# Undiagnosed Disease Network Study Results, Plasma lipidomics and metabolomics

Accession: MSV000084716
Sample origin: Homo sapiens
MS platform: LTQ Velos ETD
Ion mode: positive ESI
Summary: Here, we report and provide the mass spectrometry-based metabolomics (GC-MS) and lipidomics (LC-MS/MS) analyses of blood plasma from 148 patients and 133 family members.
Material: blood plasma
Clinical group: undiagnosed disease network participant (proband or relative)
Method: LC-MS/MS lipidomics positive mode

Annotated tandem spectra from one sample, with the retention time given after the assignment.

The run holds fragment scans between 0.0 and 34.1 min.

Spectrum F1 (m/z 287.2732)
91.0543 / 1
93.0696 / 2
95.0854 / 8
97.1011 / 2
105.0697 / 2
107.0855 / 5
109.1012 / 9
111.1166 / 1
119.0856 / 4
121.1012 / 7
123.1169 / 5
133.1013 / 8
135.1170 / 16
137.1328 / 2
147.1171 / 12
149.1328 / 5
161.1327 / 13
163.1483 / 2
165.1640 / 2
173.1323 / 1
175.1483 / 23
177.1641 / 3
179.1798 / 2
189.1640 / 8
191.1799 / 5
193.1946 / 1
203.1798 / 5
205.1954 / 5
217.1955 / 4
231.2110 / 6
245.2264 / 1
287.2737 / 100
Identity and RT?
Composition C21H35+; not identified further. (p = 0.99). Eluted at 28.6 min.
Fragment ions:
  93.0696 = C7H9+ (C14H26 lost)
  95.0854 = C7H11+ (C14H24 lost)
  97.1011 = C7H13+ (C14H22 lost)
  105.0697 = C8H9+ (C13H26 lost)
  107.0855 = C8H11+ (C13H24 lost)
  109.1012 = C8H13+ (C13H22 lost)
  119.0856 = C9H11+ (C12H24 lost)
  121.1012 = C9H13+ (C12H22 lost)
  123.1169 = C9H15+ (C12H20 lost)
  133.1013 = C10H13+ (C11H22 lost)
  135.1170 = C10H15+ (C11H20 lost)
  137.1328 = C10H17+ (C11H18 lost)
  147.1171 = C11H15+ (C10H20 lost)
  149.1328 = C11H17+ (C10H18 lost)
  161.1327 = C12H17+ (C9H18 lost)
  163.1483 = C12H19+ (C9H16 lost)
  165.1640 = C12H21+ (C9H14 lost)
  175.1483 = C13H19+ (C8H16 lost)
  177.1641 = C13H21+ (C8H14 lost)
  179.1798 = C13H23+ (C8H12 lost)
  189.1640 = C14H21+ (C7H14 lost)
  191.1799 = C14H23+ (C7H12 lost)
  193.1946 = C14H25+ (C7H10 lost)
  203.1798 = C15H23+ (C6H12 lost)
  205.1954 = C15H25+ (C6H10 lost)
  217.1955 = C16H25+ (C5H10 lost)
  231.2110 = C17H27+ (C4H8 lost)
  245.2264 = C18H29+ (C3H6 lost)
  287.2737 = C21H35+ precursor

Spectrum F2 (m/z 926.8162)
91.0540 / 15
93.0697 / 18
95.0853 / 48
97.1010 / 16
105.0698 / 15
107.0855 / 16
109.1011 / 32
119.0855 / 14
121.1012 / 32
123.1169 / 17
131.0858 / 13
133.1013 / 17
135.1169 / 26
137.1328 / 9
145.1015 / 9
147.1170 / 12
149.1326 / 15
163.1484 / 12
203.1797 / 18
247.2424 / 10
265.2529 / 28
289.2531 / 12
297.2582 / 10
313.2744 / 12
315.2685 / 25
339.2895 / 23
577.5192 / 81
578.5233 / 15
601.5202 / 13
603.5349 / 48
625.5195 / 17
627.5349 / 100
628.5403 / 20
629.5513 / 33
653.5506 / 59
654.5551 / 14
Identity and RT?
Level 3: TG 56:5 | C59H104O6 | [M+NH4]+. Eluted at 27.9 min.
Fragment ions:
  91.0540 = C7H7+
  93.0697 = C7H9+
  95.0853 = C7H11+
  97.1010 = C7H13+
  105.0698 = C8H9+
  107.0855 = C8H11+
  109.1011 = C8H13+
  119.0855 = C9H11+
  121.1012 = C9H13+
  123.1169 = C9H15+
  131.0858 = C10H11+
  133.1013 = C10H13+
  135.1169 = C10H15+
  137.1328 = C10H17+
  145.1015 = C11H13+
  147.1170 = C11H15+
  149.1326 = C11H17+
  163.1484 = C12H19+
  203.1797 = C15H23+
  247.2424 = C18H31+
  265.2529 = C18H33O+
  289.2531 = C20H33O+
  297.2582 = C22H33+
  313.2744 = C19H37O3+
  315.2685 = C22H35O+
  339.2895 = C21H39O3+
  577.5192 = C37H69O4+
  601.5202 = C39H69O4+
  603.5349 = C39H71O4+
  625.5195 = C41H69O4+
  627.5349 = C41H71O4+
  629.5513 = C41H73O4+
  653.5506 = C43H73O4+

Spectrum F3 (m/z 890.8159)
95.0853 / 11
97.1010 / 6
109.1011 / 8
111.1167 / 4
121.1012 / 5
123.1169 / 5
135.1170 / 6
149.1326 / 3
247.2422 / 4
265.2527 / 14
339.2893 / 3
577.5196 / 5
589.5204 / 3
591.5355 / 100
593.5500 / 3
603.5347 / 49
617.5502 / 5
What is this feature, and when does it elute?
Lipid: TG 53:2 (C56H104O6, [M+NH4]+). Eluted at 28.4 min.
Fragment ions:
  95.0853 = C7H11+
  97.1010 = C7H13+
  109.1011 = C8H13+
  111.1167 = C8H15+
  121.1012 = C9H13+
  123.1169 = C9H15+
  135.1170 = C10H15+
  247.2422 = C18H31+
  265.2527 = C18H33O+
  577.5196 = C37H69O4+
  591.5355 = C38H71O4+
  603.5347 = C39H71O4+
  617.5502 = C40H73O4+

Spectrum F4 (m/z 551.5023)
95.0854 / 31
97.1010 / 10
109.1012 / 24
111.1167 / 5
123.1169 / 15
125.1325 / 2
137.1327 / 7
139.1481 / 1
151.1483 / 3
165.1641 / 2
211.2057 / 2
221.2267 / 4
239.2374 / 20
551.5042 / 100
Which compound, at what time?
Composition C35H67O4+; not identified further. Class: Glycerolipids. (p = 1.00). Eluted at 28.2 min.
Fragment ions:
  95.0854 = C7H11+
  97.1010 = C7H13+
  109.1012 = C8H13+
  111.1167 = C8H15+
  123.1169 = C9H15+
  125.1325 = C9H17+
  137.1327 = C10H17+
  151.1483 = C11H19+
  165.1641 = C12H21+
  211.2057 = C14H27O+
  221.2267 = C16H29+
  239.2374 = C16H31O+
  551.5042 = C35H67O4+ precursor

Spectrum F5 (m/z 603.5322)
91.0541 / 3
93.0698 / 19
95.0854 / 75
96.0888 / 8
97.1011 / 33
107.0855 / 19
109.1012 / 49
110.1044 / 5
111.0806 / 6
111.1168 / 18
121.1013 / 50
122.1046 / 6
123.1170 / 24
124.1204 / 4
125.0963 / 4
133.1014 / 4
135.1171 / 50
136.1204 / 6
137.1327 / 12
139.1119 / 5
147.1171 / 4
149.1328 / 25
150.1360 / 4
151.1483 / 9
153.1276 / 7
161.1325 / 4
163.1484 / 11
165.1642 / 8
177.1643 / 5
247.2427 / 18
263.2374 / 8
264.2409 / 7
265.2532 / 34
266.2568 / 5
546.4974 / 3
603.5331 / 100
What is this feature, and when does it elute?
Composition C39H71O4+; not identified further. Class: Glycerolipids. (p = 1.00). Eluted at 27.8 min.
Fragment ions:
  91.0541 = C7H7+
  93.0698 = C7H9+
  95.0854 = C7H11+
  97.1011 = C7H13+
  107.0855 = C8H11+
  109.1012 = C8H13+
  111.0806 = C7H11O+
  111.1168 = C8H15+
  121.1013 = C9H13+
  123.1170 = C9H15+
  125.0963 = C8H13O+
  133.1014 = C10H13+
  135.1171 = C10H15+
  137.1327 = C10H17+
  139.1119 = C9H15O+
  147.1171 = C11H15+
  149.1328 = C11H17+
  151.1483 = C11H19+
  153.1276 = C10H17O+
  161.1325 = C12H17+
  163.1484 = C12H19+
  165.1642 = C12H21+
  177.1643 = C13H21+
  247.2427 = C18H31+
  263.2374 = C18H31O+
  265.2532 = C18H33O+
  603.5331 = C39H71O4+ precursor

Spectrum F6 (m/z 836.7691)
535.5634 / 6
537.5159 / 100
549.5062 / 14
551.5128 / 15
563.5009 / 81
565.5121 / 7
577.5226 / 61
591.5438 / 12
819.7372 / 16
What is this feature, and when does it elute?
Lipid: TG 49:1 (C52H98O6, [M+NH4]+). Eluted at 28.0 min.

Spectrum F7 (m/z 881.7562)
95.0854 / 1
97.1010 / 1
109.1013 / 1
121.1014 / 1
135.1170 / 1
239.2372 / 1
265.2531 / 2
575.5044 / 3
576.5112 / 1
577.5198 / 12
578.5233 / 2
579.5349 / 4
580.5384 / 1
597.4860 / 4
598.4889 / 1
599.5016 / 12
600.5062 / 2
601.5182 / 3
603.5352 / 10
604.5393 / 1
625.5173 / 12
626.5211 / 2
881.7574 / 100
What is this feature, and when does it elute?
Ion C55H102NaO6+, likely [M+Na]+ of C55H102O6; structure open. Class: Glycerolipids. (p = 0.96). Eluted at 28.3 min.
Fragment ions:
  95.0854 = C7H11+
  97.1010 = C7H13+
  109.1013 = C8H13+
  121.1014 = C9H13+
  135.1170 = C10H15+
  239.2372 = C16H31O+
  265.2531 = C18H33O+
  575.5044 = C37H67O4+
  577.5198 = C37H69O4+
  597.4860 = C37H66NaO4+
  625.5173 = C39H70NaO4+
  881.7574 = C55H102NaO6+ precursor

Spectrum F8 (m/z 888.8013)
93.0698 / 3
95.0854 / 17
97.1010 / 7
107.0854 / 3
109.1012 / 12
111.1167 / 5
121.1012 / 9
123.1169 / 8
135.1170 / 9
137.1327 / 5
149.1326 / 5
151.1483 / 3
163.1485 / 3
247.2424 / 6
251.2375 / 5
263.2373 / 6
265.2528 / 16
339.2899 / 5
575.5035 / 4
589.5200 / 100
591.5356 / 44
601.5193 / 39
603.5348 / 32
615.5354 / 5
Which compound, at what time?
[M+NH4]+ of TG 53:3, C56H102O6 (rule-based lipid annotation). Eluted at 27.9 min.
Fragment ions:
  95.0854 = C7H11+
  97.1010 = C7H13+
  109.1012 = C8H13+
  111.1167 = C8H15+
  121.1012 = C9H13+
  123.1169 = C9H15+
  135.1170 = C10H15+
  137.1327 = C10H17+
  149.1326 = C11H17+
  247.2424 = C18H31+
  251.2375 = C17H31O+
  263.2373 = C18H31O+
  265.2528 = C18H33O+
  339.2899 = C21H39O3+
  589.5200 = C38H69O4+
  591.5356 = C38H71O4+
  601.5193 = C39H69O4+
  603.5348 = C39H71O4+
  615.5354 = C40H71O4+

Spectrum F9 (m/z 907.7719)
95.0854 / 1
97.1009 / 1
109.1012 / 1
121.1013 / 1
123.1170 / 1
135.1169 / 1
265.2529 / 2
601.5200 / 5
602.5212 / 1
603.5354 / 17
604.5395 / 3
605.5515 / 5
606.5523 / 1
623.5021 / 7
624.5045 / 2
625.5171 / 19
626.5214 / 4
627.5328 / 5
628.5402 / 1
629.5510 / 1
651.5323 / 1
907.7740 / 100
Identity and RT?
Ion C57H104NaO6+, likely [M+Na]+ of C57H104O6; structure open. Class: Glycerolipids. (p = 0.98). Eluted at 28.3 min.
Fragment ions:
  95.0854 = C7H11+
  109.1012 = C8H13+
  265.2529 = C18H33O+
  601.5200 = C39H69O4+
  605.5515 = C39H73O4+
  623.5021 = C39H68NaO4+
  651.5323 = C41H72NaO4+
  907.7740 = C57H104NaO6+ precursor

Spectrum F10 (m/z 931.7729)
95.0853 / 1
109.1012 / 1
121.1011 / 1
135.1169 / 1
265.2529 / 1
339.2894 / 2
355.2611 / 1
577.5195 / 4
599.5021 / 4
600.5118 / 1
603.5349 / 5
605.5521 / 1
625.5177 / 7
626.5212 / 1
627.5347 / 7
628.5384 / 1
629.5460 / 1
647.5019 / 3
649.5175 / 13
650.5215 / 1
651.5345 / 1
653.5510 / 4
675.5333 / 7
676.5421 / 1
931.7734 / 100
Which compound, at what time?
Ion C59H104NaO6+, likely [M+Na]+ of C59H104O6; structure open. Class: Glycerolipids. (p = 0.96). Eluted at 28.1 min.
Fragment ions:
  95.0853 = C7H11+
  109.1012 = C8H13+
  121.1011 = C9H13+
  135.1169 = C10H15+
  265.2529 = C18H33O+
  339.2894 = C21H39O3+
  355.2611 = C22H36NaO2+
  605.5521 = C39H73O4+
  629.5460 = C39H74NaO4+
  647.5019 = C41H68NaO4+
  675.5333 = C43H72NaO4+
  931.7734 = C59H104NaO6+ precursor

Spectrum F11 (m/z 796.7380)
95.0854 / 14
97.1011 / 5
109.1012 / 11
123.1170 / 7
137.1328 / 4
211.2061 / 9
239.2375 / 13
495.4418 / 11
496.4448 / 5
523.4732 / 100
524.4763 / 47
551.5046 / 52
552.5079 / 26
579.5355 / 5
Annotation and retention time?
[M+NH4]+ of TG 46:0, C49H94O6 (rule-based lipid annotation). Eluted at 27.7 min.
Fragment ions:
  95.0854 = C7H11+
  97.1011 = C7H13+
  109.1012 = C8H13+
  123.1170 = C9H15+
  137.1328 = C10H17+
  211.2061 = C14H27O+
  239.2375 = C16H31O+
  495.4418 = C31H59O4+
  523.4732 = C33H63O4+
  551.5046 = C35H67O4+
  579.5355 = C37H71O4+

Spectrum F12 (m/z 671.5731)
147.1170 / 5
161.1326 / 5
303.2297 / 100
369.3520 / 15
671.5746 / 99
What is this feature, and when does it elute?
C45H76O2, [M+Na]+: CE 18:2 or an isomer (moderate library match). Belongs to cholesteryl ester. Eluted at 28.6 min.
Fragment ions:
  161.1326 = C12H17+
  303.2297 = C18H32NaO2+
  369.3520 = C27H45+
  671.5746 = C45H76NaO2+ precursor

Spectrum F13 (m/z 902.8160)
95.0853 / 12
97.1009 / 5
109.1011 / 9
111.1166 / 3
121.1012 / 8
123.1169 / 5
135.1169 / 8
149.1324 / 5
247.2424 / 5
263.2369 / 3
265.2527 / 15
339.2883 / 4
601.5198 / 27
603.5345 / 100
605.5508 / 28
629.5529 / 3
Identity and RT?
[M+NH4]+ of TG 54:3, C57H104O6 (rule-based lipid annotation). Sum composition; the individual chains are not resolved. Eluted at 28.3 min.
Fragment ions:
  95.0853 = C7H11+
  97.1009 = C7H13+
  109.1011 = C8H13+
  121.1012 = C9H13+
  123.1169 = C9H15+
  135.1169 = C10H15+
  149.1324 = C11H17+
  247.2424 = C18H31+
  265.2527 = C18H33O+
  601.5198 = C39H69O4+
  603.5345 = C39H71O4+
  605.5508 = C39H73O4+

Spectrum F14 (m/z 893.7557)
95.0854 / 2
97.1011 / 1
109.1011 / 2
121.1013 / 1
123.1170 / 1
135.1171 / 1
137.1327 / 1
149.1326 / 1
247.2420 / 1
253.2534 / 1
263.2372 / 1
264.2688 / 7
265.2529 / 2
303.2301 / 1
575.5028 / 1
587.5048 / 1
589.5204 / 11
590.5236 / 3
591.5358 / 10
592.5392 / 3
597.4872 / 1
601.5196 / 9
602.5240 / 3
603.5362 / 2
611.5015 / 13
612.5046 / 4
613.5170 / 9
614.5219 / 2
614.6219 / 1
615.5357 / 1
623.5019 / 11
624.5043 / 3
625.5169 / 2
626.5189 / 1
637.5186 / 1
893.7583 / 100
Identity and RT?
Ion C56H102NaO6+, likely [M+Na]+ of C56H102O6; structure open. Class: Glycerolipids. (p = 0.96). Eluted at 28.0 min.
Fragment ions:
  95.0854 = C7H11+
  97.1011 = C7H13+
  109.1011 = C8H13+
  121.1013 = C9H13+
  123.1170 = C9H15+
  135.1171 = C10H15+
  137.1327 = C10H17+
  149.1326 = C11H17+
  247.2420 = C18H31+
  253.2534 = C17H33O+
  263.2372 = C18H31O+
  265.2529 = C18H33O+
  303.2301 = C18H32NaO2+
  587.5048 = C38H67O4+
  589.5204 = C38H69O4+
  591.5358 = C38H71O4+
  603.5362 = C39H71O4+
  615.5357 = C40H71O4+
  623.5019 = C39H68NaO4+
  637.5186 = C40H70NaO4+
  893.7583 = C56H102NaO6+ precursor
